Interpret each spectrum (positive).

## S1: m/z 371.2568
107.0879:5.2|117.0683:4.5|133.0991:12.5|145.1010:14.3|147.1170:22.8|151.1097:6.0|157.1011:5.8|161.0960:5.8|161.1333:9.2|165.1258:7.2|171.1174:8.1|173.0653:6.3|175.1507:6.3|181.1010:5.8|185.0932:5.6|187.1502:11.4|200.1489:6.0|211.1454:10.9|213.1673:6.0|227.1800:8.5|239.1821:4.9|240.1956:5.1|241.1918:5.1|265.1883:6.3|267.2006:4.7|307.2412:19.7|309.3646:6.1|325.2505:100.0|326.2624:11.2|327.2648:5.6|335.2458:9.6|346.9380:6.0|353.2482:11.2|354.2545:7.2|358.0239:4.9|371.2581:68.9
Composition C24H35O3+; not identified further. May be an in-source fragment. Retention time: 5.2 min.
Assigned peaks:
371.2581 precursor
353.2482 C24H33O2+ (loss of H2O)
325.2505 C23H33O+ (loss of CH2O2)
307.2412 C23H31+ (loss of CH2O2 + H2O)
227.1800 C17H23+ (loss of C7H12O3)
181.1010 C14H13+ (loss of C10H22O3)
171.1174 C13H15+
161.0960 C11H13O+
157.1011 C12H13+
147.1170 C11H15+
145.1010 C11H13+

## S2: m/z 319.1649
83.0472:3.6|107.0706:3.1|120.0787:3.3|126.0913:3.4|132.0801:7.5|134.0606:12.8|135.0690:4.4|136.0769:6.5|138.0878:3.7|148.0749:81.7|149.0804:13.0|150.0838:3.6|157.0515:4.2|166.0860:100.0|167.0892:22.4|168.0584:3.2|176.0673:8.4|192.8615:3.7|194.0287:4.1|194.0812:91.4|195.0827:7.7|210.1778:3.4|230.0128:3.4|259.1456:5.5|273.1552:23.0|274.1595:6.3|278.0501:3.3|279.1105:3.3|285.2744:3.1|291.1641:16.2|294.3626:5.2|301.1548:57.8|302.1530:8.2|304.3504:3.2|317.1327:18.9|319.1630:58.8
Ion C17H23N2O4+, likely [M+H]+ of C17H22N2O4; structure open. Retention time: 3.5 min.
Assigned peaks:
319.1630 precursor
301.1548 C17H21N2O3+ (loss of H2O)
194.0812 C10H12NO3+ (loss of C7H11NO)
166.0860 C9H12NO2+ (loss of C8H11NO2)
148.0749 C9H10NO+ (loss of C8H13NO3)
134.0606 C8H8NO+ (loss of C9H15NO3)
132.0801 C9H10N+ (loss of C8H13NO4)

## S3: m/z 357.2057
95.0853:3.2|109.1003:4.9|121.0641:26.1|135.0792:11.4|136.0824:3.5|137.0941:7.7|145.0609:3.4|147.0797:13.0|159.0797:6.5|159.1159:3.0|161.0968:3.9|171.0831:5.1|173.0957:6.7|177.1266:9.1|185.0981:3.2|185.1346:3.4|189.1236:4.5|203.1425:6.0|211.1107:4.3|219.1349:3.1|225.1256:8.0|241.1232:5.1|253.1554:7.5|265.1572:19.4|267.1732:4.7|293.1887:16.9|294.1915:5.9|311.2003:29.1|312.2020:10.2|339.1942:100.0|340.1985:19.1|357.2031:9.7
Composition C22H29O4+; not identified further. Likely class: Steroids and steroid derivatives. Retention time: 4.2 min.
Assigned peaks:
357.2031 precursor
339.1942 C22H27O3+ (loss of H2O)
311.2003 C21H27O2+ (loss of CH2O2)
293.1887 C21H25O+ (loss of CH2O2 + H2O)
267.1732 C19H23O+ (loss of C3H6O3)
265.1572 C19H21O+ (loss of C3H8O3)
241.1232 C16H17O2+ (loss of C6H12O2)
225.1256 C16H17O+ (loss of C6H12O3)
211.1107 C15H15O+ (loss of C7H14O3)
203.1425 C14H19O+ (loss of C8H10O3)
177.1266 C12H17O+ (loss of C10H12O3)
173.0957 C12H13O+ (loss of C10H16O3)
159.0797 C11H11O+ (loss of C11H18O3)
147.0797 C10H11O+
135.0792 C9H11O+
121.0641 C8H9O+
109.1003 C8H13+

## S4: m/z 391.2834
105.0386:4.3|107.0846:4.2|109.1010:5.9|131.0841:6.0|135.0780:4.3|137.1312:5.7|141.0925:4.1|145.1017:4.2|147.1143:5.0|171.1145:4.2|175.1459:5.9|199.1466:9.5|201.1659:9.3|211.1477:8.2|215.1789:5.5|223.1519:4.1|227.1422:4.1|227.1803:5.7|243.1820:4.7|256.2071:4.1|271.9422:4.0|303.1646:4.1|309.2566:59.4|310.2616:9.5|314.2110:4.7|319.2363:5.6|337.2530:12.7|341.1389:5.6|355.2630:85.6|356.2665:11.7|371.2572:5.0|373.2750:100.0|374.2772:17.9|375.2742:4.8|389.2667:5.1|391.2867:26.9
Formula C24H38O4, ion [M+H]+. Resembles 12-Ketolithocholic acid (OC1CCC2(C)C(CCC3C2CC(=O)C2(C)C(C(C)CCC(=O)O)CCC32)C1) but not peak for peak; possibly an isomer. Compound class: Steroids and steroid derivatives. Retention time: 5.2 min.
Assigned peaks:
391.2867 precursor
373.2750 C24H37O3+ (loss of H2O)
355.2630 C24H35O2+ (loss of 2 H2O)
337.2530 C24H33O+ (loss of 3 H2O)
309.2566 C23H33+ (loss of CH6O4)
227.1803 C17H23+ (loss of C7H16O4)
215.1789 C16H23+ (loss of C8H16O4)
199.1466 C15H19+ (loss of C9H20O4)
145.1017 C11H13+

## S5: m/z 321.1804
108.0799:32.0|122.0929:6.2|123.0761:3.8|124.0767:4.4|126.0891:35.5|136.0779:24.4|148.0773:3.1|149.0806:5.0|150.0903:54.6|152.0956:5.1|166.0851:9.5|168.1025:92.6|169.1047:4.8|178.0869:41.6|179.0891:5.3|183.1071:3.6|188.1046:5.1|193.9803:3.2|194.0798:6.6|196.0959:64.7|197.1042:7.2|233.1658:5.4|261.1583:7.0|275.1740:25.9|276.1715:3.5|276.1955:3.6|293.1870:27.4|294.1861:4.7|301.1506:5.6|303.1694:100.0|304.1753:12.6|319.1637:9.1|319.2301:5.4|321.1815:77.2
Ion C17H25N2O4+, likely [M+H]+ of C17H24N2O4; structure open. Retention time: 3.6 min.
Assigned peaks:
321.1815 precursor
303.1694 C17H23N2O3+ (loss of H2O)
293.1870 C16H25N2O3+ (loss of CO)
275.1740 C16H23N2O2+ (loss of CH2O2)
261.1583 C15H21N2O2+ (loss of C2H4O2)
233.1658 C14H21N2O+ (loss of C3H4O3)
196.0959 C10H14NO3+ (loss of C7H11NO)
194.0798 C10H12NO3+ (loss of C7H13NO)
178.0869 C10H12NO2+ (loss of C7H13NO2)
168.1025 C9H14NO2+ (loss of C8H11NO2)
166.0851 C9H12NO2+ (loss of C8H13NO2)
150.0903 C9H12NO+ (loss of C8H13NO3)
149.0806 C6H13O4+ (loss of C11H12N2)
108.0799 C7H10N+

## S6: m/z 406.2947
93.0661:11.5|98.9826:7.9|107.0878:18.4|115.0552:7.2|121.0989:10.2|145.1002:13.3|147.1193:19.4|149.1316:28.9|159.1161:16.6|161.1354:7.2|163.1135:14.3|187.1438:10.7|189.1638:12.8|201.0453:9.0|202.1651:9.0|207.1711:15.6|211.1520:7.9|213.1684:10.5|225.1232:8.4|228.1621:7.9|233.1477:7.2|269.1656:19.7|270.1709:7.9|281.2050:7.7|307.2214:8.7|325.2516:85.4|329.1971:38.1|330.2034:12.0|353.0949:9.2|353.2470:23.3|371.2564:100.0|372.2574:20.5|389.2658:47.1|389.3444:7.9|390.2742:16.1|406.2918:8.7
Ion C24H40NO4+, likely [M+NH4]+ of C24H36O4; structure open. Likely class: Steroids and steroid derivatives. Retention time: 5.2 min.
Assigned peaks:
406.2918 precursor
390.2742 C24H38O4+•
389.2658 C24H37O4+ (loss of NH3)
371.2564 C24H35O3+ (loss of H2O + NH3)
353.2470 C24H33O2+ (loss of 2 H2O + NH3)
325.2516 C23H33O+ (loss of CH7NO3)
189.1638 C14H21+
159.1161 C12H15+
149.1316 C11H17+
145.1002 C11H13+
Candidates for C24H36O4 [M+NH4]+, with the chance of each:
3,12-Diketocholanic acid, CC(CCC(=O)O)C1CCC2C3CCC4CC(=O)CCC4(C)C3CC(=O)C12C, p=0.40
3,7-Diketocholanic acid, CC(CCC(=O)O)C1CCC2C3C(=O)CC4CC(=O)CCC4(C)C3CCC12C, p=0.03
other, p=0.57

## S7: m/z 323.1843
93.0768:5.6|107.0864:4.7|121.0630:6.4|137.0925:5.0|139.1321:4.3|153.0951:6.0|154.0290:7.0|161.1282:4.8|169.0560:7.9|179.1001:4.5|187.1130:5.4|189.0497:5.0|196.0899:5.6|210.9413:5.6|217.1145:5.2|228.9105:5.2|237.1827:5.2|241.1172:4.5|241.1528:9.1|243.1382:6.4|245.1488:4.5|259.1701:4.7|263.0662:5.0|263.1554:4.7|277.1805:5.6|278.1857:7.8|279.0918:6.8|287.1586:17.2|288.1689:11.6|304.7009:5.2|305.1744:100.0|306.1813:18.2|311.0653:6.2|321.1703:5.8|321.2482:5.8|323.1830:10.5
Composition C18H27O5+; not identified further. Retention time: 4.0 min.
Assigned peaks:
323.1830 precursor
306.1813 C18H26O4+•
305.1744 C18H25O4+ (loss of H2O)
277.1805 C17H25O3+ (loss of CH2O2)
259.1701 C17H23O2+ (loss of CH2O2 + H2O)
243.1382 C16H19O2+ (loss of C2H8O3)

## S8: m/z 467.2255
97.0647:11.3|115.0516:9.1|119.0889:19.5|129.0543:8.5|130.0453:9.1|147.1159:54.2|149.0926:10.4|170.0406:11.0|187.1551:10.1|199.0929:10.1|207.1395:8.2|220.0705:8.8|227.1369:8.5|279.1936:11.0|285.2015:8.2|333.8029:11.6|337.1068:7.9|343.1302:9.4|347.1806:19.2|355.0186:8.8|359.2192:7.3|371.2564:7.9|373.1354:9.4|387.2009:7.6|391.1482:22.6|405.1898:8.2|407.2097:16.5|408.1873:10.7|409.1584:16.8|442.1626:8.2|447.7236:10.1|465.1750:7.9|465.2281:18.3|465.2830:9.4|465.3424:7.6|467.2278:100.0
Unassigned. Retention time: 5.0 min.

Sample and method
Organism or sample type: Homo sapiens
MS platform: maXis impact HD
Preparation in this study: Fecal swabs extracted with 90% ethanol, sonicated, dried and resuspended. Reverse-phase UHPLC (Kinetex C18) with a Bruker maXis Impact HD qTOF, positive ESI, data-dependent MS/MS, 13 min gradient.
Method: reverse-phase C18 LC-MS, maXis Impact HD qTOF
Extract: 90% ethanol-water
Material: stool (fecal swab)
Dataset: American Gut Phase 1 - Metabolomics
